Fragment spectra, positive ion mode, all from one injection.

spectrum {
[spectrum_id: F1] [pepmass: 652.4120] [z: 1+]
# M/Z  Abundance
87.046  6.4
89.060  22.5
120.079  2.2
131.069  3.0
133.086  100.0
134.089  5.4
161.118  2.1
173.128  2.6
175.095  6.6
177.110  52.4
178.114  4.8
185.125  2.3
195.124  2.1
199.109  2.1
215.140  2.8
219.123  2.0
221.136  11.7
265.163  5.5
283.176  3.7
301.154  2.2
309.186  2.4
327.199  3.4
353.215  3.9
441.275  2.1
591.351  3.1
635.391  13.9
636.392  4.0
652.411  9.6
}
Formula C28H58O15, ion [M+NH4]+. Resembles HO-PEG14-OH (C(COCCOCCOCCOCCOCCOCCOCCO)OCCOCCOCCOCCOCCOCCO) but not peak for peak; possibly an isomer. It comes off at 3.6 min.
Peak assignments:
- 89.060 C4H9O2+
- 131.069 C6H11O3+
- 133.086 C6H13O3+
- 175.095 C8H15O4+
- 177.110 C8H17O4+
- 221.136 C10H21O5+
- 353.215 C16H33O8+
- 652.411 precursor

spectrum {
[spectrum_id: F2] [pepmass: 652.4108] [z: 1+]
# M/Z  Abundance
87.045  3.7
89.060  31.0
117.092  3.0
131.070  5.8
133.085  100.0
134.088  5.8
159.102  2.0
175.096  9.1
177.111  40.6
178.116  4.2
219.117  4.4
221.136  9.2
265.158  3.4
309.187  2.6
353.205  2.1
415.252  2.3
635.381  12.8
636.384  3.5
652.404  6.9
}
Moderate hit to HO-PEG14-OH, C(COCCOCCOCCOCCOCCOCCOCCO)OCCOCCOCCOCCOCCOCCO; C28H58O15 as [M+NH4]+. The formula is firmer than the structure. It comes off at 3.6 min.
Peak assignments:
- 87.045 C4H7O2+
- 89.060 C4H9O2+
- 117.092 C6H13O2+
- 131.070 C6H11O3+
- 133.085 C6H13O3+
- 175.096 C8H15O4+
- 177.111 C8H17O4+
- 219.117 C17H15+
- 221.136 C10H21O5+
- 652.404 precursor

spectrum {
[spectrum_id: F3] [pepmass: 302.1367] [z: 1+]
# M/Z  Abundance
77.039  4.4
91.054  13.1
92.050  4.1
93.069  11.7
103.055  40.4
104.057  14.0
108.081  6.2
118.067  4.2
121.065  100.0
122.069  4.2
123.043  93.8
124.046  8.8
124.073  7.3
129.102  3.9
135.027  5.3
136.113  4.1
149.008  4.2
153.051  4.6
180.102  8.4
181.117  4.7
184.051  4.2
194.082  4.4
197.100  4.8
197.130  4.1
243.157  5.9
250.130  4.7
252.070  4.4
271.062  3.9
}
The ion is C17H20NO4+. Estimated probability 0.94. It comes off at 3.7 min.
Peak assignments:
- 77.039 C6H5+
- 91.054 C7H7+
- 92.050 C6H6N+
- 93.069 C7H9+
- 108.081 C7H10N+
- 121.065 C8H9O+
- 123.043 C7H7O2+
- 124.073 C7H10NO+
- 180.102 C10H14NO2+
- 194.082 C10H12NO3+
- 197.130 C15H17+

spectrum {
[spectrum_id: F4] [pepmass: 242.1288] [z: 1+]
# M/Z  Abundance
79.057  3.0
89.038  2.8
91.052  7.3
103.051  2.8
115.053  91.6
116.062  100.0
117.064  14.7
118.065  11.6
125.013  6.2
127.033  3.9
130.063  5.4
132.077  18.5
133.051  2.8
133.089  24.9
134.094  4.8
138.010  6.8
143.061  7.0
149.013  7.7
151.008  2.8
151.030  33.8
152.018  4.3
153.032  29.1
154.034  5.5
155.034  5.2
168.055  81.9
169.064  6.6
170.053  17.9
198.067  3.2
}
Best structure, with high confidence: threo-Dihydrobupropion, CC(NC(C)(C)C)C(O)c1cccc(Cl)c1 (C13H20ClNO, [M+H]+). Estimated probability 0.95. It comes off at 4.0 min.
Peak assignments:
- 91.052 C7H7+ benzyl/tropylium
- 115.053 C9H7+
- 125.013 C7H6Cl+ chlorobenzyl
- 143.061 C8H12Cl+ (C5H9NO lost)
- 168.055 C9H11ClN+ (C4H10O lost)
Chance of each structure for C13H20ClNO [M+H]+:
- threo-Dihydrobupropion, CC(NC(C)(C)C)C(O)c1cccc(Cl)c1, p=0.95
- none of these, p=0.05

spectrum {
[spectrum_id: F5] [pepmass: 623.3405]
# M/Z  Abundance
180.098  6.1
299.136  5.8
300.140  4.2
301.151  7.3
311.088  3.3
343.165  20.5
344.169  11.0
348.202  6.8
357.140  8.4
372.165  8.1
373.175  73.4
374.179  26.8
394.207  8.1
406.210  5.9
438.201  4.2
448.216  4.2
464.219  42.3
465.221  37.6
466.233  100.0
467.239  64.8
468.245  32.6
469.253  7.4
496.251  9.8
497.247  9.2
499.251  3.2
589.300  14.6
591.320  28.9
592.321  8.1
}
Not annotated. It comes off at 4.3 min.

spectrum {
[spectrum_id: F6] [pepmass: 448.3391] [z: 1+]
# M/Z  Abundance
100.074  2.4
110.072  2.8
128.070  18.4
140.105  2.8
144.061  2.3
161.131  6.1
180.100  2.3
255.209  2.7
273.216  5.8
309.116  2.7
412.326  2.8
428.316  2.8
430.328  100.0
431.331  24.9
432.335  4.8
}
The ion is C27H46NO4+. Likely class: Steroids and steroid derivatives. Estimated probability 1.00. It comes off at 4.4 min.
Peak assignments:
- 128.070 C6H10NO2+
- 161.131 C12H17+
- 273.216 C19H29O+
- 430.328 C27H44NO3+ (H2O lost)

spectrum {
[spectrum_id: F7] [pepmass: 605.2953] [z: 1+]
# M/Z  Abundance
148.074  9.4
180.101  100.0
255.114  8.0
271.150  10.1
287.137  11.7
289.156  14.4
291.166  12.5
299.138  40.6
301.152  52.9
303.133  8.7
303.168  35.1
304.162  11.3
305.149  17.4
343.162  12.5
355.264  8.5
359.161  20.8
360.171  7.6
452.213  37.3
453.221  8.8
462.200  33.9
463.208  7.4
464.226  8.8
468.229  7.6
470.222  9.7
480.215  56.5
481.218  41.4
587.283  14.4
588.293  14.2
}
C33H41N4O7+; most likely C33H40N4O7 as [M+H]+. No structure assigned. Likely class: Tetrapyrroles and derivatives. Estimated probability 0.95. It comes off at 4.9 min.
Peak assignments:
- 148.074 C9H10NO+
- 180.101 C10H14NO2+
- 287.137 C16H19N2O3+
- 289.156 C21H21O+
- 304.162 C16H22N3O3+
- 452.213 C25H30N3O5+
- 463.208 C28H31O6+
- 464.226 C30H30N3O2+
- 468.229 C29H30N3O3+
- 481.218 C28H33O7+
- 587.283 C33H39N4O6+ (H2O lost)

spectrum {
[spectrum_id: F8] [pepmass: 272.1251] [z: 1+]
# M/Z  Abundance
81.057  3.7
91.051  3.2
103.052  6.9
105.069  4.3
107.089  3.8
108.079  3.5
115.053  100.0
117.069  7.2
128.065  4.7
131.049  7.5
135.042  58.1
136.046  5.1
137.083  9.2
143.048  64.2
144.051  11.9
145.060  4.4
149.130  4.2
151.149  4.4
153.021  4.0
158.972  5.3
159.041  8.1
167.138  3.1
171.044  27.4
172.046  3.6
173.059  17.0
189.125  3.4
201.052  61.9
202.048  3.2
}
The ion is C16H18NO3+. Likely class: Benzodioxoles. Estimated probability 1.00. It comes off at 5.4 min.
Peak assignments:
- 103.052 C8H7+
- 105.069 C8H9+
- 115.053 C9H7+
- 117.069 C9H9+
- 131.049 C9H7O+
- 135.042 C8H7O2+
- 143.048 C10H7O+
- 159.041 C10H7O2+
- 171.044 C11H7O2+
- 173.059 C11H9O2+ (C5H9NO lost)
- 201.052 C12H9O3+ (C4H9N lost)

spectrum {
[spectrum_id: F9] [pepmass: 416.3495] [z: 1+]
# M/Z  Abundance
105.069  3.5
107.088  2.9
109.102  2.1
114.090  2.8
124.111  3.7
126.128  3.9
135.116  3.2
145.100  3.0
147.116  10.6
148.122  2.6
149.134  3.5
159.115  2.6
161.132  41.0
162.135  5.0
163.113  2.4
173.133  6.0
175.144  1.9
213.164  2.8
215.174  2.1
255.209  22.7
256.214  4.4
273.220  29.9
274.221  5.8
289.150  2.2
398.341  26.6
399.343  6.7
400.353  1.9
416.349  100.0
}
[M+H]+ of C27H45NO2. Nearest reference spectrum Tomatidine, CC1CCC2(NC1)OC1CC3C4CCC5CC(O)CCC5(C)C4CCC3(C)C1C2C; the fit is partial, so an isomer is as likely. Class: Steroids and steroid derivatives. It comes off at 5.4 min.
Peak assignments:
- 114.090 C6H12NO+
- 124.111 C8H14N+
- 126.128 C8H16N+
- 135.116 C10H15+
- 145.100 C11H13+
- 147.116 C11H15+
- 159.115 C12H15+
- 161.132 C12H17+
- 255.209 C19H27+
- 273.220 C19H29O+
- 398.341 C27H44NO+ (H2O lost)
- 416.349 precursor

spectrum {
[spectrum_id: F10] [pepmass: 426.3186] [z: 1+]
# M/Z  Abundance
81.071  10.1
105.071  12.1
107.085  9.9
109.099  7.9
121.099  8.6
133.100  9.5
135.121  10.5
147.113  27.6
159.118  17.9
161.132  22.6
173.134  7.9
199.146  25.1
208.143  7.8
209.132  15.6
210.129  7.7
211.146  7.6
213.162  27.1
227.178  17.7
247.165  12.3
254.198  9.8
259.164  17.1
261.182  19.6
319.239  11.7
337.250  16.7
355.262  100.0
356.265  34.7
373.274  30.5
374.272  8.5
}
[M+NH4]+ of C24H40O5. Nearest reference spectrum cholic acid, C1(C(C)CCC(=O)O)CCC2C3C(O)CC4CC(O)CCC4(C)C3CC(O)C12C; the fit is partial, so an isomer is as likely. It comes off at 5.4 min.
Peak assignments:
- 81.071 C6H9+
- 105.071 C8H9+
- 107.085 C8H11+
- 109.099 C8H13+
- 121.099 C9H13+
- 133.100 C10H13+
- 161.132 C12H17+
- 199.146 C15H19+
- 209.132 C16H17+
- 211.146 C16H19+
- 213.162 C16H21+
- 227.178 C17H23+
- 337.250 C24H33O+ (H11NO4 lost)
- 355.262 C24H35O2+ (H9NO3 lost)

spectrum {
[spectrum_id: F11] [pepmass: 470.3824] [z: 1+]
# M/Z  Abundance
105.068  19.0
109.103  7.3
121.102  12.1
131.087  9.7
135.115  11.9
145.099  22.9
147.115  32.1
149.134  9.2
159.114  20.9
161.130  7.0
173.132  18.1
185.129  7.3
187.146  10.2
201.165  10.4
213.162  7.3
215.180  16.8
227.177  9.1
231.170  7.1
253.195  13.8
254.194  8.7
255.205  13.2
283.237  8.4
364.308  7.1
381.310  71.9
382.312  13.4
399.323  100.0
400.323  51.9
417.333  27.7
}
C27H52NO5+; most likely C27H48O5 as [M+NH4]+. No structure assigned. Likely class: Steroids and steroid derivatives. Estimated probability 0.95. It comes off at 5.5 min.
Peak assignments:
- 105.068 C8H9+
- 121.102 C9H13+
- 135.115 C10H15+
- 145.099 C11H13+
- 147.115 C11H15+
- 159.114 C12H15+
- 161.130 C12H17+
- 173.132 C13H17+
- 185.129 C14H17+
- 187.146 C14H19+
- 201.165 C15H21+
- 213.162 C16H21+
- 215.180 C16H23+
- 227.177 C17H23+
- 253.195 C19H25+
- 381.310 C27H41O+ (H11NO4 lost)
- 399.323 C27H43O2+ (H9NO3 lost)
- 417.333 C27H45O3+ (2 H2O + NH3 lost)
Chance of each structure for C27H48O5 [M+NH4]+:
- 5beta-Bufol, CC(CCCC(C)(O)CO)C1CCC2C3C(O)CC4CC(O)CCC4(C)C3CC(O)C12C, p=0.14
- 5b-Cholestane-3a,7a,12a,24,25-pentol, CC(CCC(O)C(C)(C)O)C1CCC2C3C(O)CC4CC(O)CCC4(C)C3CC(O)C12C, p=0.08
- 5b-Cholestane-3a,7a,12a,23R,25-pentol, CC(CC(O)CC(C)(C)O)C1CCC2C3C(O)CC4CC(O)CCC4(C)C3CC(O)C12C, p=0.05
- 5beta-cholestane-3alpha,7alpha,12alpha,24,26-pentol, CC(CO)C(O)CCC(C)C1CCC2C3C(O)CC4CC(O)CCC4(C)C3CC(O)C12C, p=0.04
- none of these, p=0.69

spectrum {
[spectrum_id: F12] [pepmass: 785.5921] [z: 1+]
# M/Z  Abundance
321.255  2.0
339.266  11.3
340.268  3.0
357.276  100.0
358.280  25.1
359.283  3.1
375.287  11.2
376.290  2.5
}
The ion is C48H81O8+. Likely class: Steroids and steroid derivatives. Estimated probability 0.99. It comes off at 5.9 min.
Peak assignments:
- 339.266 C24H35O+
- 357.276 C24H37O2+
- 375.287 C24H39O3+
Chance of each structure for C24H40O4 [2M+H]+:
- Deoxycholic acid, CC(CCC(=O)O)C1CCC2C3CCC4CC(O)CCC4(C)C3CC(O)C12C, p=0.30
- none of these, p=0.70

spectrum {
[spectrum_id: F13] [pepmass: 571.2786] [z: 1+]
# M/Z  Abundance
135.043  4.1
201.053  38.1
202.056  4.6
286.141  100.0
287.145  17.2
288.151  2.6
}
The ion is C34H39N2O6+. Likely class: Benzodioxoles. Estimated probability 1.00. It comes off at 5.9 min.
Peak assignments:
- 135.043 C8H7O2+
- 201.053 C12H9O3+
- 286.141 C17H20NO3+

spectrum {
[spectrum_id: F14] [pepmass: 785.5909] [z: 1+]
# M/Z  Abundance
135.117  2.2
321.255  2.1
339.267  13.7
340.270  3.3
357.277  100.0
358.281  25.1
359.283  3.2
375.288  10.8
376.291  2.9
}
The ion is C48H81O8+. Estimated probability 1.00. It comes off at 5.9 min.
Peak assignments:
- 339.267 C24H35O+
- 357.277 C24H37O2+
- 375.288 C24H39O3+
Chance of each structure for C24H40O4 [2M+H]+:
- ChenoDeoxyCholic acid, CC(CCC(=O)O)C1CCC2C3C(O)CC4CC(O)CCC4(C)C3CCC12C, p=0.30
- Hyodeoxycholic acid, CC(CCC(=O)O)C1CCC2C3CC(O)C4CC(O)CCC4(C)C3CCC12C, p=0.06
- none of these, p=0.64

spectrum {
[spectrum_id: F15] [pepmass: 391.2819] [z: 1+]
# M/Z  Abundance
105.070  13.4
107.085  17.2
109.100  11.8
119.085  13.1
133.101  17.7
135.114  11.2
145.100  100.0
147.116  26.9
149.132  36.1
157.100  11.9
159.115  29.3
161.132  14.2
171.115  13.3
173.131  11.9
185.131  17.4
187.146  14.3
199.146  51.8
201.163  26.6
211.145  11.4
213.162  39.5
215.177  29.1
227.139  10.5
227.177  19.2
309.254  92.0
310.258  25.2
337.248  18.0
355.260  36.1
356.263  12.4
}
[M+H]+ of 12-Ketolithocholic acid (C24H38O4); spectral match. CC(CCC(=O)O)C1CCC2C3CCC4CC(O)CCC4(C)C3CC(=O)C12C. It comes off at 5.9 min.
Peak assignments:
- 105.070 C8H9+
- 107.085 C8H11+
- 109.100 C8H13+
- 119.085 C9H11+
- 133.101 C10H13+
- 135.114 C10H15+
- 145.100 C11H13+
- 147.116 C11H15+
- 149.132 C11H17+
- 157.100 C12H13+
- 159.115 C12H15+
- 161.132 C12H17+
- 171.115 C13H15+
- 173.131 C13H17+
- 185.131 C14H17+
- 187.146 C14H19+
- 199.146 C15H19+
- 201.163 C15H21+
- 213.162 C16H21+
- 215.177 C16H23+
- 227.177 C17H23+
- 309.254 C23H33+ (CH6O4 lost)
- 337.248 C24H33O+ (3 H2O lost)
- 355.260 C24H35O2+ (2 H2O lost)

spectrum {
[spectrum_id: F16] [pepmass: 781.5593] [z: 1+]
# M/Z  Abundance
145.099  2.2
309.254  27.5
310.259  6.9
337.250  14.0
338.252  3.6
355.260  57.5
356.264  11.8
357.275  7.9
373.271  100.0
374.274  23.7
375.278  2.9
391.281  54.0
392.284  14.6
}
The ion is C48H77O8+. Likely class: Steroids and steroid derivatives. Estimated probability 1.00. It comes off at 5.9 min.
Peak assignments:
- 309.254 C23H33+
- 337.250 C24H33O+
- 355.260 C24H35O2+
- 357.275 C24H37O2+
- 373.271 C24H37O3+
- 391.281 C24H39O4+

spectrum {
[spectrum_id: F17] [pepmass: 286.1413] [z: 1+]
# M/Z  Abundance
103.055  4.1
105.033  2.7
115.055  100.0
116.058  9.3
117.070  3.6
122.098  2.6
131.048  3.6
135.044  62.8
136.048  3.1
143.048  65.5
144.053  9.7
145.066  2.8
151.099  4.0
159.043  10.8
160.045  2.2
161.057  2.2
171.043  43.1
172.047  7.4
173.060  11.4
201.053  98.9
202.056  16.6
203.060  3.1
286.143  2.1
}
Piperine, C17H19NO3, [M+H]+, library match (level 2). SMILES c1(C=CC=CC(=O)N2CCCCC2)ccc2c(c1)OCO2. It comes off at 6.0 min.
Peak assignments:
- 103.055 C8H7+
- 105.033 C7H5O+
- 115.055 C9H7+
- 117.070 C9H9+
- 135.044 C8H7O2+
- 143.048 C10H7O+
- 159.043 C10H7O2+
- 171.043 C11H7O2+
- 173.060 C11H9O2+
- 201.053 C12H9O3+ (C5H11N lost)
- 286.143 precursor

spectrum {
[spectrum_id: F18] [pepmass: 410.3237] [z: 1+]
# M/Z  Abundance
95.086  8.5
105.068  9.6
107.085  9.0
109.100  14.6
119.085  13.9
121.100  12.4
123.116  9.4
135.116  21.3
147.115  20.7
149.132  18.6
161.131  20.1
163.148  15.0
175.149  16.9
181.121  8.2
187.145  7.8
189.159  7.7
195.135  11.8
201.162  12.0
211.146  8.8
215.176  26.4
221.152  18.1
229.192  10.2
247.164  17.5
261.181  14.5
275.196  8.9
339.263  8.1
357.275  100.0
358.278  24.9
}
The ion is C24H44NO4+. Likely class: Steroids and steroid derivatives. Estimated probability 1.00. It comes off at 6.2 min.
Peak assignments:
- 95.086 C7H11+
- 105.068 C8H9+
- 107.085 C8H11+
- 109.100 C8H13+
- 119.085 C9H11+
- 121.100 C9H13+
- 123.116 C9H15+
- 135.116 C10H15+
- 147.115 C11H15+
- 149.132 C11H17+
- 161.131 C12H17+
- 163.148 C12H19+
- 175.149 C13H19+
- 181.121 C11H17O2+
- 187.145 C14H19+
- 195.135 C12H19O2+
- 201.162 C15H21+
- 211.146 C16H19+
- 215.176 C16H23+
- 221.152 C14H21O2+
- 339.263 C24H35O+ (H9NO3 lost)
- 357.275 C24H37O2+ (2 H2O + NH3 lost)

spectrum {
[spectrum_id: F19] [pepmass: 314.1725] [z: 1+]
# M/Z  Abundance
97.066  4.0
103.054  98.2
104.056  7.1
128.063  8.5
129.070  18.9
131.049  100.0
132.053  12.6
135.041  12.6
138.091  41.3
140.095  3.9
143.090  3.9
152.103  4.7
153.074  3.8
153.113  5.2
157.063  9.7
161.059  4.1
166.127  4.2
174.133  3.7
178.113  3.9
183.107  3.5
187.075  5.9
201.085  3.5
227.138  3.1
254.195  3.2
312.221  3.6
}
The ion is C19H24NO3+. Likely class: Benzodioxoles. Estimated probability 1.00. It comes off at 6.3 min.
Peak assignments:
- 103.054 C8H7+
- 129.070 C10H9+
- 131.049 C9H7O+
- 135.041 C8H7O2+
- 138.091 C8H12NO+
- 157.063 C11H9O+
- 161.059 C10H9O2+
- 187.075 C12H11O2+

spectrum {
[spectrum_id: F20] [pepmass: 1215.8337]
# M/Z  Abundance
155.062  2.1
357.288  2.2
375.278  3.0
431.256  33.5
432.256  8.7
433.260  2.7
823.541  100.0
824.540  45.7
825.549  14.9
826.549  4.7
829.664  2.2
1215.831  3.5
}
Unknown. It comes off at 6.3 min.

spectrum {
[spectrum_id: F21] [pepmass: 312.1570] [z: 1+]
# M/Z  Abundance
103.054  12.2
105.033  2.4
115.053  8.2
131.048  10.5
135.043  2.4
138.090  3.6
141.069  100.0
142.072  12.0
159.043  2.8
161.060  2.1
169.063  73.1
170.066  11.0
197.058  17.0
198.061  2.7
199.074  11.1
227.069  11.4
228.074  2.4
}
The ion is C19H22NO3+. Likely class: Benzodioxoles. Estimated probability 1.00. It comes off at 6.4 min.
Peak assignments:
- 103.054 C8H7+
- 115.053 C9H7+
- 131.048 C9H7O+
- 141.069 C11H9+
- 169.063 C12H9O+
- 197.058 C13H9O2+
- 199.074 C13H11O2+
- 227.069 C14H11O3+ (C5H11N lost)

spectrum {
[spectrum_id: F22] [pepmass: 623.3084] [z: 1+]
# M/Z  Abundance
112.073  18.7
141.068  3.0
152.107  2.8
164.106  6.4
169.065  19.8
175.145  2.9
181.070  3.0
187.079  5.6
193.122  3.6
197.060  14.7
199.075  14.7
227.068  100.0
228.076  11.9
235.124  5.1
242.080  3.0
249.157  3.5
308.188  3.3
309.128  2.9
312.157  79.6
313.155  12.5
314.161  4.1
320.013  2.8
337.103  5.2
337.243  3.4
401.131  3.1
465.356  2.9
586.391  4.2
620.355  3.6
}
The ion is C38H43N2O6+. Likely class: Benzodioxoles. Estimated probability 0.99. It comes off at 6.4 min.
Peak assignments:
- 112.073 C6H10NO+
- 164.106 C10H14NO+
- 169.065 C12H9O+
- 197.060 C13H9O2+
- 199.075 C13H11O2+
- 227.068 C14H11O3+
- 235.124 C9H19N2O5+
- 312.157 C19H22NO3+
- 337.103 C20H17O5+

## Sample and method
The study covers: Homo sapiens, Bacteria
Mass spectrometer: Orbitrap Fusion
Preparation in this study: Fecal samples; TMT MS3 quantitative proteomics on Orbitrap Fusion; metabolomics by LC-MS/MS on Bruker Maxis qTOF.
Dataset: UC Severity Multiomics MSV000082094
Keywords: Ulcerative Colitis, Metaproteomics, Quantitative Proteomics
